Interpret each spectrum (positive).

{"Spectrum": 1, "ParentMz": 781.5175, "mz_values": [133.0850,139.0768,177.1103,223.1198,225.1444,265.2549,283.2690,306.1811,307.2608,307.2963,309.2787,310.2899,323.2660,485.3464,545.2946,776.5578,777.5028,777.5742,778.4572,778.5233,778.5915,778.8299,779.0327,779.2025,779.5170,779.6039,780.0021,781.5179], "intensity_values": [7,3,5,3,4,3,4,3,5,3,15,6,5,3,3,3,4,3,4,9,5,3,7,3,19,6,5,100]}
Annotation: No annotation. Eluted at 8.9 min.

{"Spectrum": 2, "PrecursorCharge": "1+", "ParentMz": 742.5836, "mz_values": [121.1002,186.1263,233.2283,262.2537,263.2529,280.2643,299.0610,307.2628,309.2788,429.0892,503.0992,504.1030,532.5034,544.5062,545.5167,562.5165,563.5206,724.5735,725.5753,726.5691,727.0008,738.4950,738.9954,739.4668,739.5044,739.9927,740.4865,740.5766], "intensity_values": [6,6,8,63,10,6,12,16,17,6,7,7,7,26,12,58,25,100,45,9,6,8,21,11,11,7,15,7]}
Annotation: Likely formula C42H79NO9 ([M+H]+, ion C42H80NO9+). Confidence 0.94. Eluted at 8.9 min.
Peak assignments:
- 121.1002: C9H13+
- 262.2537: C18H32N+
- 280.2643: C18H34NO+
- 307.2628: C20H35O2+
- 309.2788: C20H37O2+
- 545.5167: C36H67NO2+•
- 562.5165: C36H68NO3+ (loss of C6H12O6)
- 724.5735: C42H78NO8+ (loss of H2O)

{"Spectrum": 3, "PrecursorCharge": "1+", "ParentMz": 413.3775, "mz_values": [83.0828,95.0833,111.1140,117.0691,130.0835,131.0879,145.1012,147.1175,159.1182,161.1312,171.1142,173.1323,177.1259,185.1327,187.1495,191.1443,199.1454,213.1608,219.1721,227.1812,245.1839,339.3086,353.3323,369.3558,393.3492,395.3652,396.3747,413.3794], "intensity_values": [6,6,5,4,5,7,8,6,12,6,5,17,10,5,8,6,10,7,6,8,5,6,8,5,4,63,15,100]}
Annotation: The ion is C29H49O+. Confidence 0.99. Eluted at 7.7 min.
Peak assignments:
- 117.0691: C9H9+
- 145.1012: C11H13+
- 147.1175: C11H15+
- 173.1323: C13H17+
- 185.1327: C14H17+
- 395.3652: C29H47+ (loss of H2O)
- 396.3747: C29H48+•
- 413.3794: precursor

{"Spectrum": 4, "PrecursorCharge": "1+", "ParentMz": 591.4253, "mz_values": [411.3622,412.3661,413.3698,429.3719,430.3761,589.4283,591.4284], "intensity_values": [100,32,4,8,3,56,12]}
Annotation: Likely formula C35H58O7 ([M+H]+, ion C35H59O7+). Confidence 0.95. Eluted at 7.0 min.
Ranked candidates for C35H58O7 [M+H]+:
- CCC(CCC(C)C1CCC2C3C(=O)C=C4CC(OC5OC(CO)C(O)C(O)C5O)CCC4(C)C3CCC12C)C(C)C, p=0.47
- other, p=0.53
Peak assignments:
- 411.3622: C29H47O+ (loss of C6H12O6)
- 429.3719: C29H49O2+ (loss of C6H10O5)
- 591.4284: precursor

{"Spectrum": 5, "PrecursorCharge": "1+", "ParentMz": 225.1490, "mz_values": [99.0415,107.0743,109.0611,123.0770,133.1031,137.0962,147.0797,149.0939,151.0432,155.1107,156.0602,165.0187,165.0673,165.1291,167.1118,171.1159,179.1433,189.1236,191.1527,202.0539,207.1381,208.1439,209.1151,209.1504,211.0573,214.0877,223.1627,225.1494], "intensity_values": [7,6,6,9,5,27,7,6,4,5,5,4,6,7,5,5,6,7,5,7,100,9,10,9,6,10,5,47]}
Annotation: The ion is C13H21O3+. Confidence 0.98. Eluted at 2.9 min.
Peak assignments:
- 137.0962: C9H13O+ (loss of C4H8O2)
- 147.0797: C10H11O+ (loss of C3H10O2)
- 171.1159: C13H15+ (loss of 3 H2O)
- 179.1433: C12H19O+ (loss of CH2O2)
- 207.1381: C13H19O2+ (loss of H2O)
- 225.1494: precursor

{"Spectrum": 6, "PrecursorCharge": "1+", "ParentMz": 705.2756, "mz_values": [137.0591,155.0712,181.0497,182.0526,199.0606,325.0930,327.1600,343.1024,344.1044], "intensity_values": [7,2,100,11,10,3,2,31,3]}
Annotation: The ion is C35H45O15+. Confidence 1.00. Eluted at 3.3 min.
Peak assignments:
- 137.0591: C8H9O2+
- 181.0497: C9H9O4+
- 199.0606: C9H11O5+
- 343.1024: C15H19O9+

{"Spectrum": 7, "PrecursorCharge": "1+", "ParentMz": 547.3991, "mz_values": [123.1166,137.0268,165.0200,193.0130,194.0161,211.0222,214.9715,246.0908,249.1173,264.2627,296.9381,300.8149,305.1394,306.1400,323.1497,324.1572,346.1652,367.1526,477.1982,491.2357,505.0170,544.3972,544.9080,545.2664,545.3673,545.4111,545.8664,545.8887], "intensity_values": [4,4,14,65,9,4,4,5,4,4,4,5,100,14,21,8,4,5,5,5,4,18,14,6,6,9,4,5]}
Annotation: Likely formula C33H54O6 ([M+H]+, ion C33H55O6+). Confidence 0.95. Eluted at 9.6 min.
Ranked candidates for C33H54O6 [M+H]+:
- Tris(2-ethylhexyl)trimellitate, CCCCC(CC)COC(=O)c1ccc(C(=O)OCC(CC)CCCC)c(C(=O)OCC(CC)CCCC)c1, p=0.30
- trioctyl benzene-1,2,4-tricarboxylate, CCCCCCCCOC(=O)c1ccc(C(=O)OCCCCCCCC)c(C(=O)OCCCCCCCC)c1, p=0.30
- trioctan-2-yl benzene-1,2,4-tricarboxylate, CCCCCCC(C)OC(=O)c1ccc(C(=O)OC(C)CCCCCC)c(C(=O)OC(C)CCCCCC)c1, p=0.03
- other, p=0.37
Peak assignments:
- 193.0130: C9H5O5+
- 305.1394: C17H21O5+
- 323.1497: C17H23O6+

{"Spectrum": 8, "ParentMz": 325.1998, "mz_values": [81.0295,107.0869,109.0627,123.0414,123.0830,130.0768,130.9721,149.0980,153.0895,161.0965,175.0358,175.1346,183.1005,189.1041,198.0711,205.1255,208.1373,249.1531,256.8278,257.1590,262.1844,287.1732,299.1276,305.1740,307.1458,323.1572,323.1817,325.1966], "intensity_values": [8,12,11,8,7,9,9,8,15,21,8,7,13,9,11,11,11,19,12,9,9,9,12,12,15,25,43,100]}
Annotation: No annotation. Eluted at 3.0 min.

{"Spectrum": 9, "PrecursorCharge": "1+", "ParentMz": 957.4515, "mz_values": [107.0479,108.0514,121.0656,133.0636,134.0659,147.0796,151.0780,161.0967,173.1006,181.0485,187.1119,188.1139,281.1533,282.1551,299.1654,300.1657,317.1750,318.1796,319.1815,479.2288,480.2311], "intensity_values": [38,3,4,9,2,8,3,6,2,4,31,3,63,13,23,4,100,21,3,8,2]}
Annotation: The ion is C50H69O18+. Confidence 0.94. Eluted at 3.0 min.
Ranked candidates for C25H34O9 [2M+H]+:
- OCC1OC(OC(CCc2ccc(O)cc2)CC(O)CCc2ccc(O)cc2)C(O)C(O)C1O, p=0.30
- other, p=0.70
Peak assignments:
- 147.0796: C10H11O+
- 161.0967: C11H13O+
- 187.1119: C13H15O+
- 281.1533: C19H21O2+
- 299.1654: C19H23O3+
- 317.1750: C19H25O4+
- 479.2288: C25H35O9+

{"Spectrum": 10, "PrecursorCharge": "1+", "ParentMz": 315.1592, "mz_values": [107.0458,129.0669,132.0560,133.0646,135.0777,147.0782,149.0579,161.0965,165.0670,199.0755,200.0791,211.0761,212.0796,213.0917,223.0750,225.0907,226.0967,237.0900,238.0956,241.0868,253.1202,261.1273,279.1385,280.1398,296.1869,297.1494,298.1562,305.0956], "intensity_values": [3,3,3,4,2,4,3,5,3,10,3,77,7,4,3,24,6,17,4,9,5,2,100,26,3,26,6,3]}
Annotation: The ion is C19H23O4+. Confidence 1.00. Eluted at 2.6 min.
Peak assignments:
- 161.0965: C11H13O+ (loss of C8H10O3)
- 199.0755: C13H11O2+ (loss of C6H12O2)
- 211.0761: C14H11O2+ (loss of C5H12O2)
- 225.0907: C15H13O2+ (loss of C4H10O2)
- 237.0900: C16H13O2+ (loss of C3H10O2)
- 241.0868: C15H13O3+ (loss of C4H10O)
- 279.1385: C19H19O2+ (loss of 2 H2O)
- 297.1494: C19H21O3+ (loss of H2O)

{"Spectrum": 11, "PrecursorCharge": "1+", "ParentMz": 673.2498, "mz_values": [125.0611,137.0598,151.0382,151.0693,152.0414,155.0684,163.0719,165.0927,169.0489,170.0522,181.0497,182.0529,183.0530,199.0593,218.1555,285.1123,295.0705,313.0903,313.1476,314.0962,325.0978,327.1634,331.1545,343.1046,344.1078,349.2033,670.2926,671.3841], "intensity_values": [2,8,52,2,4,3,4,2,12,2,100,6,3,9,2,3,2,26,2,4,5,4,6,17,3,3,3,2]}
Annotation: The ion is C34H41O14+. Confidence 0.97. Eluted at 3.3 min.
Peak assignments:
- 137.0598: C8H9O2+
- 151.0382: C8H7O3+
- 169.0489: C8H9O4+
- 181.0497: C9H9O4+
- 199.0593: C9H11O5+
- 313.0903: C14H17O8+
- 327.1634: C13H27O9+
- 331.1545: C19H23O5+

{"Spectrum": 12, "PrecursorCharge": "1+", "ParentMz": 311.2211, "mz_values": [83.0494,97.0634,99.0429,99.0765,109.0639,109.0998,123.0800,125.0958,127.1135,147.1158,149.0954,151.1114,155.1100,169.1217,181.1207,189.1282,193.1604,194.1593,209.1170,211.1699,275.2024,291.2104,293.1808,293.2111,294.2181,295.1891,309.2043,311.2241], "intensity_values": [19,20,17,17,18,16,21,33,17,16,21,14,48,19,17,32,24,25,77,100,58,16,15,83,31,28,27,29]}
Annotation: The ion is C18H31O4+. Confidence 0.99. Eluted at 3.6 min.
Peak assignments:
- 83.0494: C5H7O+
- 109.0639: C7H9O+
- 123.0800: C8H11O+ (loss of C10H20O3)
- 125.0958: C8H13O+ (loss of C10H18O3)
- 147.1158: C11H15+ (loss of C7H16O4)
- 149.0954: C10H13O+ (loss of C8H18O3)
- 151.1114: C10H15O+ (loss of C8H16O3)
- 169.1217: C10H17O2+ (loss of C8H14O2)
- 209.1170: C12H17O3+ (loss of C6H14O)
- 211.1699: C13H23O2+ (loss of C5H8O2)
- 293.2111: C18H29O3+ (loss of H2O)
- 294.2181: C18H30O3+•
- 295.1891: C17H27O4+ (loss of CH4)
- 311.2241: precursor

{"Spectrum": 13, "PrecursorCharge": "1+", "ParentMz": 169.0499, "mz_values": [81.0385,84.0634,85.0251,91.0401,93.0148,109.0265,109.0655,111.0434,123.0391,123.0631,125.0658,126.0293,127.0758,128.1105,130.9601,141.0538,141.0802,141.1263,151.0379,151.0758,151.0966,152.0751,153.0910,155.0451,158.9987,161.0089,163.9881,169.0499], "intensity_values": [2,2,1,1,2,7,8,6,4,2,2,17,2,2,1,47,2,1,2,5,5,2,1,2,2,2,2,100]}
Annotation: Likely formula C8H8O4 ([M+H]+, ion C8H9O4+). Confidence 0.97. Eluted at 1.4 min.
Ranked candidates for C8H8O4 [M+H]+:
- 2,6-Dimethoxyquinone, COC1=CC(=O)C=C(OC)C1=O, p=0.17
- other, p=0.83
Peak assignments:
- 111.0434: C6H7O2+ (loss of C2H2O2)
- 141.0538: C7H9O3+ (loss of CO)
- 169.0499: precursor

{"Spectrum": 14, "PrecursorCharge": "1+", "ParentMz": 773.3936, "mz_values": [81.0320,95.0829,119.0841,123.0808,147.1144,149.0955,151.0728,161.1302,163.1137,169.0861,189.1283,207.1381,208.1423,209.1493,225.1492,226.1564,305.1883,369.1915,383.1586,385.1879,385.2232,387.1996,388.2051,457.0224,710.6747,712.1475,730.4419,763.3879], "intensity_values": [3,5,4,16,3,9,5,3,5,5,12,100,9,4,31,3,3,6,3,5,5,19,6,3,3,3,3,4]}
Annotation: The ion is C38H61O16+. Confidence 0.98. Eluted at 2.2 min.
Ranked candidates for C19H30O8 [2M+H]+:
- CC1=C(C=CC(C)O)C(C)(C)CC(OC2OC(CO)C(O)C(O)C2O)C1=O (in silico), p=0.13
- Apocynoside I, CC(O)C=CC1C(COC2OC(CO)C(O)C(O)C2O)=CC(=O)CC1(C)C, p=0.05
- CC1=CC(=O)CC(C)(C)C1=CC(O)C(C)OC1OC(CO)C(O)C(O)C1O, p=0.04
- CC1=C(C=CC(C)OC2OC(CO)C(O)C(O)C2O)C(C)(C)CC(O)C1=O, p=0.04
- other, p=0.74
Peak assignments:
- 123.0808: C8H11O+
- 149.0955: C10H13O+
- 169.0861: C9H13O3+
- 189.1283: C13H17O+
- 207.1381: C13H19O2+
- 225.1492: C13H21O3+
- 369.1915: C19H29O7+
- 385.2232: C20H33O7+
- 387.1996: C19H31O8+

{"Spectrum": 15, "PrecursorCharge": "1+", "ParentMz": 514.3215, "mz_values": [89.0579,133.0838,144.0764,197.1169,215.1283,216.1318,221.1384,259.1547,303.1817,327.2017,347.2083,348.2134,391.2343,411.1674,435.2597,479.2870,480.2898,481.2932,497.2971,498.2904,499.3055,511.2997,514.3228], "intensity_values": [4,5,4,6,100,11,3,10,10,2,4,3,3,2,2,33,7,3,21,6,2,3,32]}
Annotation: Likely formula C23H44O11 ([M+NH4]+, ion C23H48NO11+). Confidence 0.91. Eluted at 3.6 min.
Ranked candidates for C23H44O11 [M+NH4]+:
- O=C(O)CCCCCCCC(=O)OCCOCCOCCOCCOCCOCCOCCO (in silico), p=0.20
- other, p=0.80
Peak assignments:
- 197.1169: C11H17O3+
- 215.1283: C11H19O4+
- 259.1547: C13H23O5+
- 479.2870: C23H43O10+ (loss of H2O + NH3)
- 497.2971: C23H45O11+ (loss of NH3)
- 498.2904: C22H44NO11+ (loss of CH4)
- 514.3228: precursor

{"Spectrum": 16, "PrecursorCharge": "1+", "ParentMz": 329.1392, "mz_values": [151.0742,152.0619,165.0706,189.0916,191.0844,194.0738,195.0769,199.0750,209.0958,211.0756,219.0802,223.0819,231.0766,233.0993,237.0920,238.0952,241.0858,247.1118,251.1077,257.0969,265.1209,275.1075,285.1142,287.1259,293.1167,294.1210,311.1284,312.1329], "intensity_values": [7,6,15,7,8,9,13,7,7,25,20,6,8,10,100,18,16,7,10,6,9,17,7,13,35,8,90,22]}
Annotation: Likely formula C19H20O5 ([M+H]+, ion C19H21O5+). Confidence 0.94. Eluted at 2.7 min.
Peak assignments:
- 165.0706: C13H9+ (loss of C6H12O5)
- 189.0916: C12H13O2+ (loss of C7H8O3)
- 199.0750: C13H11O2+ (loss of C6H10O3)
- 209.0958: C15H13O+ (loss of C4H8O4)
- 211.0756: C14H11O2+ (loss of C5H10O3)
- 219.0802: C16H11O+ (loss of C3H10O4)
- 237.0920: C16H13O2+ (loss of C3H8O3)
- 241.0858: C15H13O3+ (loss of C4H8O2)
- 247.1118: C18H15O+ (loss of CH6O4)
- 251.1077: C17H15O2+ (loss of C2H6O3)
- 257.0969: C19H13O+ (loss of H8O4)
- 265.1209: C18H17O2+ (loss of CH2O2 + H2O)
- 275.1075: C19H15O2+ (loss of 3 H2O)
- 293.1167: C19H17O3+ (loss of 2 H2O)
- 311.1284: C19H19O4+ (loss of H2O)

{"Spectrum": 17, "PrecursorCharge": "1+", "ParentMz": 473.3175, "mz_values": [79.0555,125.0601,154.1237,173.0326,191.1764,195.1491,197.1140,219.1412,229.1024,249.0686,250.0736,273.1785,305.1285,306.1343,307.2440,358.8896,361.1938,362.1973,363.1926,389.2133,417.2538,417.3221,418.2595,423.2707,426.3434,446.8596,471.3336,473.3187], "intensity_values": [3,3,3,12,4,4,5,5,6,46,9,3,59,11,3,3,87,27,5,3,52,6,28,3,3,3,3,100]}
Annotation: Likely formula C29H45O3P ([M+H]+, ion C29H46O3P+). Confidence 0.91. Eluted at 8.2 min.
Ranked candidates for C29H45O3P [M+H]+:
- CC(C)(C)c1ccc(OP(C)(=O)Oc2ccc(C(C)(C)C)cc2C(C)(C)C)c(C(C)(C)C)c1, p=0.25
- bis(2,4-ditert-butylphenyl) methyl phosphite, COP(Oc1ccc(C(C)(C)C)cc1C(C)(C)C)Oc1ccc(C(C)(C)C)cc1C(C)(C)C, p=0.14
- Cc1cc(C(C)(C)C)c(OP(O)Oc2ccc(C(C)(C)C)cc2C(C)(C)C)c(C(C)(C)C)c1, p=0.11
- other, p=0.50
Peak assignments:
- 305.1285: C17H22O3P+ (loss of C12H24)
- 361.1938: C21H30O3P+ (loss of C8H16)
- 417.2538: C25H38O3P+ (loss of C4H8)
- 473.3187: precursor

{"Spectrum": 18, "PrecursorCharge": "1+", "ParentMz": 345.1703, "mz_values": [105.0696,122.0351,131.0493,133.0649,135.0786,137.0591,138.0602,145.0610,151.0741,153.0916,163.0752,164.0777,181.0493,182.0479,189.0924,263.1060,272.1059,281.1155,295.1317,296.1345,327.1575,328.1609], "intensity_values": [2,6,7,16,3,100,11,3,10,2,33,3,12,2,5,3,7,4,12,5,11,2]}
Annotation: The ion is C20H25O5+. Confidence 1.00. Eluted at 2.8 min.
Peak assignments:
- 131.0493: C9H7O+
- 133.0649: C9H9O+
- 137.0591: C8H9O2+
- 163.0752: C10H11O2+ (loss of C10H14O3)
- 181.0493: C9H9O4+ (loss of C11H16O)
- 295.1317: C19H19O3+ (loss of CH6O2)
- 327.1575: C20H23O4+ (loss of H2O)

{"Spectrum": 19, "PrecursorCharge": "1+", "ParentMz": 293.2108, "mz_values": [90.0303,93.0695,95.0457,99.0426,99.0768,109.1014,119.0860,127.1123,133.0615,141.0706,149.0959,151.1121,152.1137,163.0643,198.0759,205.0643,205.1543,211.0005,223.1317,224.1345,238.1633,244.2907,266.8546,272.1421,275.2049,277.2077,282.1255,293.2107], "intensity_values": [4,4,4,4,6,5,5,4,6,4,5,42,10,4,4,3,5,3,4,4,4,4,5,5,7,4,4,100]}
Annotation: The ion is C18H29O3+. Confidence 0.97. Eluted at 5.5 min.
Ranked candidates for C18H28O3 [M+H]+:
- Mueggelone, CCC=CCC1OC1C=CC1CCCCCCCC(=O)O1, p=0.09
- 12,13(S)-EOTrE, CCC=CCC1OC1=CC=CCCCCCCCC(=O)O, p=0.05
- C1CCC2(CC1)CCOC1(OO2)C2CC3CC(C2)CC1C3, p=0.04
- other, p=0.82
Peak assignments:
- 93.0695: C7H9+
- 109.1014: C8H13+ (loss of C10H16O3)
- 119.0860: C9H11+ (loss of C9H18O3)
- 127.1123: C8H15O+ (loss of C10H14O2)
- 141.0706: C11H9+ (loss of C7H20O3)
- 149.0959: C10H13O+ (loss of C8H16O2)
- 151.1121: C10H15O+ (loss of C8H14O2)
- 223.1317: C13H19O3+ (loss of C5H10)
- 293.2107: precursor

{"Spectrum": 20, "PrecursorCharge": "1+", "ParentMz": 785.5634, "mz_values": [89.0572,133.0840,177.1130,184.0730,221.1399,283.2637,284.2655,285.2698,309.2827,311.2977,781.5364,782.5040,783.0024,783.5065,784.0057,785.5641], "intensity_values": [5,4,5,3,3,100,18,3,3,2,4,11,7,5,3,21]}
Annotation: The ion is C40H81O14+. This ion alone may not settle the call. Confidence 0.93. Eluted at 7.3 min.
Peak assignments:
- 177.1130: C8H17O4+
- 283.2637: C18H35O2+
- 785.5641: precursor

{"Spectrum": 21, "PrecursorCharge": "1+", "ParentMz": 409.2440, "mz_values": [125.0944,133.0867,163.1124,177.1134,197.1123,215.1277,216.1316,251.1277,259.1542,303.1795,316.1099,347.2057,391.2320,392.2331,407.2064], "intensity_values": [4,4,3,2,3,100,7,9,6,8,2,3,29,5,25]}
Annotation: Likely formula C19H36O9 ([M+H]+, ion C19H37O9+). Confidence 0.92. Eluted at 3.5 min.
Ranked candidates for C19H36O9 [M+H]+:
- O=C(O)CCCCCCCC(=O)OCCOCCOCCOCCOCCO (in silico), p=0.20
- other, p=0.80
Peak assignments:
- 133.0867: C6H13O3+
- 215.1277: C11H19O4+ (loss of C8H18O5)
- 259.1542: C13H23O5+ (loss of C6H14O4)
- 303.1795: C15H27O6+ (loss of C4H10O3)
- 391.2320: C19H35O8+ (loss of H2O)
